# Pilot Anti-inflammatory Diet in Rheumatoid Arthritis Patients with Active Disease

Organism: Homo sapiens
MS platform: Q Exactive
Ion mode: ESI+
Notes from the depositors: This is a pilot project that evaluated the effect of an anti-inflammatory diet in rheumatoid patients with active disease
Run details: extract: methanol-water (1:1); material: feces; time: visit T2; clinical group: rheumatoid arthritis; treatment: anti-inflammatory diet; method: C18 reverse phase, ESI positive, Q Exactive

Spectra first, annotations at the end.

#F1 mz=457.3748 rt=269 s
60.0564 <3>
69.0705 <2> (C5H9+)
70.0659 <15> (C4H8N+)
81.0705 <2>
95.0861 <2>
109.1016 <2>
112.0874 <9> (C5H10N3+)
113.0711 <3> (C5H9N2O+)
114.1030 <2> (C5H12N3+)
115.0869 <10> (C5H11N2O+)
116.0710 <13> (C5H10NO2+)
121.1018 <2> (C9H13+)
130.0976 <3> (C5H12N3O+)
135.1176 <2> (C10H15+)
158.0925 <29> (C6H12N3O2+)
165.0918 <2>
175.1192 <16> (C6H15N4O2+)
379.3315 <2> (C23H43N2O2+ (loss of CH6N2O2))
380.3160 <9> (C23H42NO3+ (loss of CH7N3O))
422.3379 <13> (C24H44N3O3+ (loss of H2O + NH3))
439.3658 <3> (C24H47N4O3+ (loss of H2O))
457.3753 <100> (C24H49N4O4+ precursor)
#F2 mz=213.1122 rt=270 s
59.0500 <5> (C3H7O+)
67.0550 <4> (C5H7+)
71.0499 <2>
73.0655 <76> (C4H9O+)
81.0341 <11> (C5H5O+)
83.0497 <4>
93.0339 <3>
93.0703 <4> (C7H9+)
95.0497 <6> (C6H7O+)
97.0653 <17> (C6H9O+)
109.0288 <20> (C6H5O2+)
111.0444 <4> (C6H7O2+)
113.0599 <6> (C6H9O2+)
121.0651 <3>
124.0522 <15> (C7H8O2+•)
125.0600 <10> (C7H9O2+ (loss of C4H8O2))
139.0391 <52> (C7H7O3+ (loss of C4H10O))
140.0469 <7>
141.0547 <100> (C7H9O3+ (loss of C4H8O))
155.0706 <2>
181.0862 <3>
213.1122 <87> (C11H17O4+ precursor)
#F3 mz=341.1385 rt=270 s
67.0549 <1>
81.0705 <1>
93.0704 <1>
95.0860 <1>
107.0496 <85> (C7H7O+)
119.0497 <2> (C8H7O+)
137.0599 <14> (C8H9O2+)
145.0285 <16>
147.0442 <45> (C9H7O2+)
149.0595 <1> (C9H9O2+)
177.0548 <100> (C10H9O3+)
185.0600 <3>
191.0708 <1> (C11H11O3+)
203.0702 <2> (C12H11O3+)
217.0842 <1>
235.0965 <9>
323.2389 <1>
341.1386 <22> (C20H21O5+ precursor)

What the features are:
F1 (457.3748): Level 3: related to the [M+H]+ ion of 3-hydroxyhexadecanoyl arginine, CCCCCCCCCCCCCC(O)CC(=O)NC(CCCNC(=N)N)C(=O)O, with +C2H4 (+28.0313 Da). Likely C24H48N4O4, observed as [M+H]+. Likely change: C2H4 more (chain two carbons longer, or two methyls). The scaffold is a hypothesis.
F2 (213.1122): The ion is C11H17O4+.
F3 (341.1385): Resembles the [M+H]+ spectrum of 2-(2,3-dimethoxyphenyl)-3,4-dihydro-2H-1-benzopyran-4-one (COc1cccc(C2CC(=O)c3ccccc3O2)c1OC, m/z 285.1121); the precursor differs by +C3H4O. So [M+H]+ of C20H20O5. The link is tentative.
